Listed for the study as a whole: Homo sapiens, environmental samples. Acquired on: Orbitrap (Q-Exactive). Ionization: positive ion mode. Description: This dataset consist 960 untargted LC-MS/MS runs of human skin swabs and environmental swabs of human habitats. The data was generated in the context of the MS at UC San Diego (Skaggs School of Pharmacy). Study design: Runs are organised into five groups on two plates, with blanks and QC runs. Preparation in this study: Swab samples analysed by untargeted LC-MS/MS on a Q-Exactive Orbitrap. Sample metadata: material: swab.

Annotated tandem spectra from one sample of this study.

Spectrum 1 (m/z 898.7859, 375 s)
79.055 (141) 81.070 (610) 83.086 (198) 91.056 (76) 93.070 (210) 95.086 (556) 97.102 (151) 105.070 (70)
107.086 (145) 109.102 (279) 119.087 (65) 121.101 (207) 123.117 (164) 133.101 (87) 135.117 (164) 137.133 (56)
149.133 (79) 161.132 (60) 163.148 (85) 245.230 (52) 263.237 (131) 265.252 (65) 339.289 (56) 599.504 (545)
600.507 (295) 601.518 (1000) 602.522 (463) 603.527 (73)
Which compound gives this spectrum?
Lipid: TG 54:5 (C57H100O6, [M+NH4]+).
Assigned peaks: 79.055 = C6H7+ | 81.070 = C6H9+ | 83.086 = C6H11+ | 93.070 = C7H9+ | 95.086 = C7H11+ | 97.102 = C7H13+ | 105.070 = C8H9+ | 107.086 = C8H11+ | 109.102 = C8H13+ | 121.101 = C9H13+ | 133.101 = C10H13+ | 135.117 = C10H15+ | 137.133 = C10H17+ | 149.133 = C11H17+ | 161.132 = C12H17+ | 163.148 = C12H19+ | 339.289 = C21H39O3+ | 599.504 = C39H67O4+

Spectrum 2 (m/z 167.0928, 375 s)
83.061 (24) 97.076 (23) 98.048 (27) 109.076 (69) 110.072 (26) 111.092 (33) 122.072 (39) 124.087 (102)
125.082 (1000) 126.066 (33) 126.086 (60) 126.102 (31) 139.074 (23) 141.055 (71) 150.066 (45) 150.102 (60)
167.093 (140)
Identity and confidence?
Composition C7H11N4O+; not identified further. Class: Organonitrogen compounds. Estimated probability 0.98.
Assigned peaks: 109.076 = C6H9N2+ (loss of CH2N2O) | 124.087 = C6H10N3+ (loss of HNCO) | 125.082 = C5H9N4+ (loss of C2H2O) | 150.066 = C7H8N3O+ (loss of NH3) | 167.093 = C7H11N4O+ (precursor)

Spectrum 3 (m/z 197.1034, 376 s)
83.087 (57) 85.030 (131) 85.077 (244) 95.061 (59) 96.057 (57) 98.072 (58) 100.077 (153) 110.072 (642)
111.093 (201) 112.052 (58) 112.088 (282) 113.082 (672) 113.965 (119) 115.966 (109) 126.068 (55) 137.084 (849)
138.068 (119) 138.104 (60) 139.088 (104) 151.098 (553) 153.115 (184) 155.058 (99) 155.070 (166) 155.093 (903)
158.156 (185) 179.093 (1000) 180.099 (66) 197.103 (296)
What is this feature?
C8H13N4O2+; most likely C8H12N4O2 as [M+H]+. No structure assigned. Estimated probability 0.86.
Assigned peaks: 83.087 = C6H11+ | 85.030 = C4H5O2+ | 85.077 = C4H9N2+ | 95.061 = C5H7N2+ | 96.057 = C4H6N3+ | 98.072 = C4H8N3+ (loss of C4H5NO2) | 100.077 = C5H10NO+ (loss of C3H3N3O) | 110.072 = C5H8N3+ (loss of C3H5NO2) | 112.088 = C5H10N3+ (loss of C3H3NO2) | 113.082 = C4H9N4+ (loss of C4H4O2) | 138.104 = C7H12N3+ (loss of CHNO2) | 139.088 = C7H11N2O+ (loss of CH2N2O) | 151.098 = C7H11N4+ (loss of CH2O2) | 155.058 = C5H7N4O2+ (loss of C3H6) | 155.070 = C6H9N3O2+• | 155.093 = C6H11N4O+ (loss of C2H2O) | 179.093 = C8H11N4O+ (loss of H2O) | 197.103 = C8H13N4O2+ (precursor)

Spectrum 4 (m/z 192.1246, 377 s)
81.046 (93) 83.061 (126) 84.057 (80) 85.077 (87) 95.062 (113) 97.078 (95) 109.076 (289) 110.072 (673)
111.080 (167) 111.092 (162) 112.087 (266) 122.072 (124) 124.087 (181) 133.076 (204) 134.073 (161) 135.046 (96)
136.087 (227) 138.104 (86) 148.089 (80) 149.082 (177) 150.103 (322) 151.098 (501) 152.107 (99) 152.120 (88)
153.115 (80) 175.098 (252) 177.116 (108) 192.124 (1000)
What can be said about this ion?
Composition C9H14N5+; not identified further. Estimated probability 0.96.
Assigned peaks: 83.061 = C4H7N2+ | 84.057 = C3H6N3+ | 109.076 = C6H9N2+ (loss of C3H5N3) | 110.072 = C5H8N3+ (loss of C4H6N2) | 111.092 = C6H11N2+ (loss of C3H3N3) | 112.087 = C5H10N3+ (loss of C4H4N2) | 122.072 = C6H8N3+ (loss of C3H6N2) | 124.087 = C6H10N3+ (loss of C3H4N2) | 133.076 = C8H9N2+ (loss of CH5N3) | 136.087 = C7H10N3+ (loss of C2H4N2) | 149.082 = C7H9N4+ (loss of C2H5N) | 150.103 = C8H12N3+ (loss of CH2N2) | 151.098 = C7H11N4+ (loss of C2H3N) | 152.107 = C7H12N4+• | 175.098 = C9H11N4+ (loss of NH3) | 192.124 = C9H14N5+ (precursor)

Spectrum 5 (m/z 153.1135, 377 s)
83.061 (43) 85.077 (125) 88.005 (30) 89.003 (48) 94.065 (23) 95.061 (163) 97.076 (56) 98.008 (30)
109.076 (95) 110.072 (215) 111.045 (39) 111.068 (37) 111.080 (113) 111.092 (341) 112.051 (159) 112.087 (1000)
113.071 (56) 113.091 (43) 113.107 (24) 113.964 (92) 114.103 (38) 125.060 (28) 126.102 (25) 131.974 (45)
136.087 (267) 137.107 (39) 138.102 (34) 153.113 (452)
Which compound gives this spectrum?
Composition C7H13N4+; not identified further. Estimated probability 1.00.
Assigned peaks: 83.061 = C4H7N2+ (loss of C3H6N2) | 85.077 = C4H9N2+ (loss of C3H4N2) | 95.061 = C5H7N2+ (loss of C2H6N2) | 97.076 = C5H9N2+ (loss of C2H4N2) | 109.076 = C6H9N2+ (loss of CH4N2) | 110.072 = C5H8N3+ (loss of C2H5N) | 111.092 = C6H11N2+ (loss of CH2N2) | 112.087 = C5H10N3+ (loss of C2H3N) | 136.087 = C7H10N3+ (loss of NH3) | 153.113 = C7H13N4+ (precursor)

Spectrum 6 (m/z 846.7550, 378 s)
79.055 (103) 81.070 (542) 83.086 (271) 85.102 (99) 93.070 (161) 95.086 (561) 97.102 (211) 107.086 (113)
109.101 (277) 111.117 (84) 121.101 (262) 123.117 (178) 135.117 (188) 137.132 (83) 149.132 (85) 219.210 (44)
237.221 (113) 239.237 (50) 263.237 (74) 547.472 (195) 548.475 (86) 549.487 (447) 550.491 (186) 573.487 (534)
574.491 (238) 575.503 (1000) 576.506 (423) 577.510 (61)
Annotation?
[M+NH4]+ of TG 50:3, C53H96O6 (rule-based lipid annotation).
Assigned peaks: 79.055 = C6H7+ | 81.070 = C6H9+ | 83.086 = C6H11+ | 85.102 = C6H13+ | 93.070 = C7H9+ | 95.086 = C7H11+ | 97.102 = C7H13+ | 107.086 = C8H11+ | 109.101 = C8H13+ | 111.117 = C8H15+ | 121.101 = C9H13+ | 135.117 = C10H15+ | 137.132 = C10H17+ | 149.132 = C11H17+ | 239.237 = C16H31O+ | 547.472 = C35H63O4+

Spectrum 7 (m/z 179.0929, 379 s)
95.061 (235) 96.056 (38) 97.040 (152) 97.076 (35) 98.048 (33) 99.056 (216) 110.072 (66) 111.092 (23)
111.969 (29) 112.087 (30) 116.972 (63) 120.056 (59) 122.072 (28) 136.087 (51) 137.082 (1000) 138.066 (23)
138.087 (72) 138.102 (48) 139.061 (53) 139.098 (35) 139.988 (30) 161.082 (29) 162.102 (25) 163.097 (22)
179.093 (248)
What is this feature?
Composition C8H11N4O+; not identified further. Estimated probability 0.96.
Assigned peaks: 95.061 = C5H7N2+ (loss of C3H4N2O) | 97.040 = C4H5N2O+ (loss of C4H6N2) | 99.056 = C4H7N2O+ (loss of C4H4N2) | 110.072 = C5H8N3+ (loss of C3H3NO) | 120.056 = C6H6N3+ (loss of C2H5NO) | 136.087 = C7H10N3+ (loss of HNCO) | 137.082 = C6H9N4+ (loss of C2H2O) | 139.061 = C5H7N4O+ (loss of C3H4) | 179.093 = C8H11N4O+ (precursor)

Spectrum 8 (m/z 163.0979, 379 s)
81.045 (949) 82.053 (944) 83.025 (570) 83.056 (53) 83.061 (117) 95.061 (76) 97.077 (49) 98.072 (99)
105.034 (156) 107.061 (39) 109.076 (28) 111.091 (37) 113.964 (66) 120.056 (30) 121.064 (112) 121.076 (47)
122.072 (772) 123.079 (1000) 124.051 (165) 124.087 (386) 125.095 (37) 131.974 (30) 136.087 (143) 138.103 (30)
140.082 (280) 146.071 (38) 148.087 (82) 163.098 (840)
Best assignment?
Composition C8H11N4+; not identified further. Estimated probability 1.00.
Assigned peaks: 81.045 = C4H5N2+ (loss of C4H6N2) | 83.061 = C4H7N2+ (loss of C4H4N2) | 95.061 = C5H7N2+ (loss of C3H4N2) | 97.077 = C5H9N2+ (loss of C3H2N2) | 98.072 = C4H8N3+ (loss of C4H3N) | 121.064 = C6H7N3+• | 121.076 = C7H9N2+ (loss of CH2N2) | 122.072 = C6H8N3+ (loss of C2H3N) | 123.079 = C6H9N3+• | 124.087 = C6H10N3+ (loss of C2HN) | 136.087 = C7H10N3+ (loss of HCN) | 163.098 = C8H11N4+ (precursor)

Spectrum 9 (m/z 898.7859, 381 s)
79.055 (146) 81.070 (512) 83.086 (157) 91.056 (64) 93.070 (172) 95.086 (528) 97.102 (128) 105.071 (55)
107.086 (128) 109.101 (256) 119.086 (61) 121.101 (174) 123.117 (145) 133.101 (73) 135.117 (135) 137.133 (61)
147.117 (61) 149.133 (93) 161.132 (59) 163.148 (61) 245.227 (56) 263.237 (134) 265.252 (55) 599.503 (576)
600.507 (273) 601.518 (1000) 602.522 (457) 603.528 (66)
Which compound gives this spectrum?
Lipid: TG 54:5 (C57H100O6, [M+NH4]+).
Assigned peaks: 79.055 = C6H7+ | 81.070 = C6H9+ | 83.086 = C6H11+ | 93.070 = C7H9+ | 95.086 = C7H11+ | 97.102 = C7H13+ | 107.086 = C8H11+ | 109.101 = C8H13+ | 119.086 = C9H11+ | 121.101 = C9H13+ | 133.101 = C10H13+ | 135.117 = C10H15+ | 137.133 = C10H17+ | 147.117 = C11H15+ | 149.133 = C11H17+ | 161.132 = C12H17+ | 163.148 = C12H19+ | 245.227 = C18H29+ | 599.503 = C39H67O4+

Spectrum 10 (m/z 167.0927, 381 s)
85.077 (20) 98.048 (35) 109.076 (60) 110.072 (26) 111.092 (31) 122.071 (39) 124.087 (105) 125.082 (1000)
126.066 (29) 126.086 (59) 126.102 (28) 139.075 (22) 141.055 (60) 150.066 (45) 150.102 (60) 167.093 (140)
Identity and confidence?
Composition C7H11N4O+; not identified further. Class: Organonitrogen compounds. Estimated probability 0.98.
Assigned peaks: 109.076 = C6H9N2+ (loss of CH2N2O) | 124.087 = C6H10N3+ (loss of HNCO) | 125.082 = C5H9N4+ (loss of C2H2O) | 150.066 = C7H8N3O+ (loss of NH3) | 167.093 = C7H11N4O+ (precursor)

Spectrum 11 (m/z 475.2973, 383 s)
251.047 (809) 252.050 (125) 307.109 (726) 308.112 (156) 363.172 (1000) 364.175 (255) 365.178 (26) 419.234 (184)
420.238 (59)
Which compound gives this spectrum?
C28H44O4P+; most likely C28H43O4P as [M+H]+. No structure assigned. Estimated probability 0.90.
Assigned peaks: 251.047 = C12H12O4P+ | 307.109 = C16H20O4P+ | 363.172 = C20H28O4P+ | 419.234 = C24H36O4P+ (loss of C4H8)
Ranked candidates for C28H43O4P [M+H]+: bis(2,4-ditert-butylphenyl) hydrogen phosphate, CC(C)(C)c1ccc(OP(=O)(O)Oc2ccc(C(C)(C)C)cc2C(C)(C)C)c(C(C)(C)C)c1, p=0.30 | bis(2,6-ditert-butylphenyl) hydrogen phosphate, CC(C)(C)c1cccc(C(C)(C)C)c1OP(=O)(O)Oc1c(C(C)(C)C)cccc1C(C)(C)C, p=0.07 | CC(C)(C)CC(C)(C)c1ccc(OP(=O)(O)Oc2ccc(C(C)(C)CC(C)(C)C)cc2)cc1, p=0.04 | bis(3,5-ditert-butylphenyl) hydrogen phosphate, CC(C)(C)c1cc(OP(=O)(O)Oc2cc(C(C)(C)C)cc(C(C)(C)C)c2)cc(C(C)(C)C)c1, p=0.03 | not listed, p=0.56

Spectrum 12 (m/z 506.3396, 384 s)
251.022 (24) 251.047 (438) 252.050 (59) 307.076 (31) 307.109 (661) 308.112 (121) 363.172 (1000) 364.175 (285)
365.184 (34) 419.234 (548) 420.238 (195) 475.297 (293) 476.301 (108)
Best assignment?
No annotation.

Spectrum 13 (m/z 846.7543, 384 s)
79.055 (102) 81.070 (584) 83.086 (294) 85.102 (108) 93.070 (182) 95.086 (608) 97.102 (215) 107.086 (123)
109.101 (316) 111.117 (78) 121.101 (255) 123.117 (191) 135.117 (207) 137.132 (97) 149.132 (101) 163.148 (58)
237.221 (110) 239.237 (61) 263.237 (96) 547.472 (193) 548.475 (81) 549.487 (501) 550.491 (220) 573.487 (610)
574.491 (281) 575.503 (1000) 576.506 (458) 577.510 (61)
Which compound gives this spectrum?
[M+NH4]+ of TG 50:3, C53H96O6 (rule-based lipid annotation).
Assigned peaks: 79.055 = C6H7+ | 81.070 = C6H9+ | 83.086 = C6H11+ | 85.102 = C6H13+ | 93.070 = C7H9+ | 95.086 = C7H11+ | 97.102 = C7H13+ | 107.086 = C8H11+ | 109.101 = C8H13+ | 111.117 = C8H15+ | 121.101 = C9H13+ | 135.117 = C10H15+ | 137.132 = C10H17+ | 149.132 = C11H17+ | 163.148 = C12H19+ | 547.472 = C35H63O4+ | 549.487 = C35H65O4+ | 573.487 = C37H65O4+

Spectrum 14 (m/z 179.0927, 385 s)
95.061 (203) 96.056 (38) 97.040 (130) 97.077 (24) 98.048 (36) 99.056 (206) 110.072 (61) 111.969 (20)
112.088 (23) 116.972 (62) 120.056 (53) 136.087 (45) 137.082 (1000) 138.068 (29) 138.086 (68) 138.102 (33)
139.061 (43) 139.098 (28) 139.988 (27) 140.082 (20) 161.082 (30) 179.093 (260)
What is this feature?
Composition C8H11N4O+; not identified further. Estimated probability 0.96.
Assigned peaks: 95.061 = C5H7N2+ (loss of C3H4N2O) | 97.040 = C4H5N2O+ (loss of C4H6N2) | 99.056 = C4H7N2O+ (loss of C4H4N2) | 110.072 = C5H8N3+ (loss of C3H3NO) | 120.056 = C6H6N3+ (loss of C2H5NO) | 136.087 = C7H10N3+ (loss of HNCO) | 137.082 = C6H9N4+ (loss of C2H2O) | 139.061 = C5H7N4O+ (loss of C3H4) | 179.093 = C8H11N4O+ (precursor)

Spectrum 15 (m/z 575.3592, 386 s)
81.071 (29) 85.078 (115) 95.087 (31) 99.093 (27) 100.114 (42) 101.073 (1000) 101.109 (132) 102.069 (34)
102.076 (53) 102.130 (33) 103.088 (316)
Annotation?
No confident match or formula.

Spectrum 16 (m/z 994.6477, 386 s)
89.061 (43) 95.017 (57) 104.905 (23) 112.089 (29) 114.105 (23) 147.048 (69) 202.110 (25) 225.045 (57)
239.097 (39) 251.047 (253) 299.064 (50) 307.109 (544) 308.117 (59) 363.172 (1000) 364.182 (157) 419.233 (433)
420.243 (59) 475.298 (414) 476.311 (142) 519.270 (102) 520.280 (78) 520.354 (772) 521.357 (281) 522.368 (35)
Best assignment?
Not annotated.

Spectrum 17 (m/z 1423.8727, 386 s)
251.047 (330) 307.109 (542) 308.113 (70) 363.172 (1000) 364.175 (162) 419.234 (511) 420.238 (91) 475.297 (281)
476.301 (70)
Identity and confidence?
Not annotated.

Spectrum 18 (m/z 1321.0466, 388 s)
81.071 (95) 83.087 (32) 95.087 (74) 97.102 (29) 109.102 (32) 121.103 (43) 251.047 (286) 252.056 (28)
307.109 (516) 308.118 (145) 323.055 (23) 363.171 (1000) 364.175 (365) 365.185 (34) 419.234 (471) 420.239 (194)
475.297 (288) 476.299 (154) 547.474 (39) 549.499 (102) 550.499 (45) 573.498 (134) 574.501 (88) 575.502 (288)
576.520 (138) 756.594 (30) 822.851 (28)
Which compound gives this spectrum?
Unknown.

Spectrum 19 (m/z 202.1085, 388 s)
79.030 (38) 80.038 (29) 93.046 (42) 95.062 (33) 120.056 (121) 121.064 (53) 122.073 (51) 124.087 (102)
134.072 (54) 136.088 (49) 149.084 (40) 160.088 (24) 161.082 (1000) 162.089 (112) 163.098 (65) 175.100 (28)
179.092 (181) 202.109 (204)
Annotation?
Composition C10H12N5+; not identified further. Estimated probability 0.99.
Assigned peaks: 120.056 = C6H6N3+ (loss of C4H6N2) | 124.087 = C6H10N3+ (loss of C4H2N2) | 134.072 = C7H8N3+ (loss of C3H4N2) | 136.088 = C7H10N3+ (loss of C3H2N2) | 161.082 = C8H9N4+ (loss of C2H3N) | 163.098 = C8H11N4+ (loss of C2HN) | 202.109 = C10H12N5+ (precursor)

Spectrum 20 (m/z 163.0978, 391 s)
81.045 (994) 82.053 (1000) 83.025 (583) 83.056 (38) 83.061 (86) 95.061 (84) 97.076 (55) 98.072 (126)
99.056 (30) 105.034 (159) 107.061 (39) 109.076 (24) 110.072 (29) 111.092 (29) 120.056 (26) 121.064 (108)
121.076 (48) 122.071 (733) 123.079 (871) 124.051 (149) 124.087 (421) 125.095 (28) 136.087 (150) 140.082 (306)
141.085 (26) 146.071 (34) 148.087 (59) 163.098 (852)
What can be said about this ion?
Composition C8H11N4+; not identified further. Estimated probability 1.00.
Assigned peaks: 81.045 = C4H5N2+ (loss of C4H6N2) | 83.061 = C4H7N2+ (loss of C4H4N2) | 95.061 = C5H7N2+ (loss of C3H4N2) | 97.076 = C5H9N2+ (loss of C3H2N2) | 98.072 = C4H8N3+ (loss of C4H3N) | 121.064 = C6H7N3+• | 121.076 = C7H9N2+ (loss of CH2N2) | 122.071 = C6H8N3+ (loss of C2H3N) | 123.079 = C6H9N3+• | 124.087 = C6H10N3+ (loss of C2HN) | 136.087 = C7H10N3+ (loss of HCN) | 163.098 = C8H11N4+ (precursor)

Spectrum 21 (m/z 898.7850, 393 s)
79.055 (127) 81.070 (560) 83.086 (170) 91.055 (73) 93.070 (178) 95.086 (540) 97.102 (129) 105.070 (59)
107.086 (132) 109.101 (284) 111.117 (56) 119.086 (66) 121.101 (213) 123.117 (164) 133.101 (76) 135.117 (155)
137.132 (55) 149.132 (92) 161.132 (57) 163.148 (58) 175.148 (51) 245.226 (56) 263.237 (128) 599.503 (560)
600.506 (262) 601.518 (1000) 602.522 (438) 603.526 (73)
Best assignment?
triacylglycerol; TG 54:5; C57H100O6; [M+NH4]+.
Assigned peaks: 79.055 = C6H7+ | 81.070 = C6H9+ | 83.086 = C6H11+ | 91.055 = C7H7+ | 93.070 = C7H9+ | 95.086 = C7H11+ | 97.102 = C7H13+ | 105.070 = C8H9+ | 107.086 = C8H11+ | 109.101 = C8H13+ | 111.117 = C8H15+ | 119.086 = C9H11+ | 121.101 = C9H13+ | 133.101 = C10H13+ | 135.117 = C10H15+ | 137.132 = C10H17+ | 149.132 = C11H17+ | 161.132 = C12H17+ | 163.148 = C12H19+ | 175.148 = C13H19+ | 245.226 = C18H29+ | 599.503 = C39H67O4+

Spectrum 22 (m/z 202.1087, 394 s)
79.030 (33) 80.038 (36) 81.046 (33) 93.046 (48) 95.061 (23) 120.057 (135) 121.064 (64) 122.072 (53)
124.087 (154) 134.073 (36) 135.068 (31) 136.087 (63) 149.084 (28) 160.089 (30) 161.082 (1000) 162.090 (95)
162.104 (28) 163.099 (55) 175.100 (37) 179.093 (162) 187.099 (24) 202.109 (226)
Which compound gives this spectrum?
Composition C10H12N5+; not identified further. This ion alone may not settle the call. Estimated probability 0.93.
Assigned peaks: 93.046 = C5H5N2+ | 122.072 = C6H8N3+ (loss of C4H4N2) | 124.087 = C6H10N3+ (loss of C4H2N2) | 136.087 = C7H10N3+ (loss of C3H2N2) | 161.082 = C8H9N4+ (loss of C2H3N) | 163.099 = C8H11N4+ (loss of C2HN) | 202.109 = C10H12N5+ (precursor)
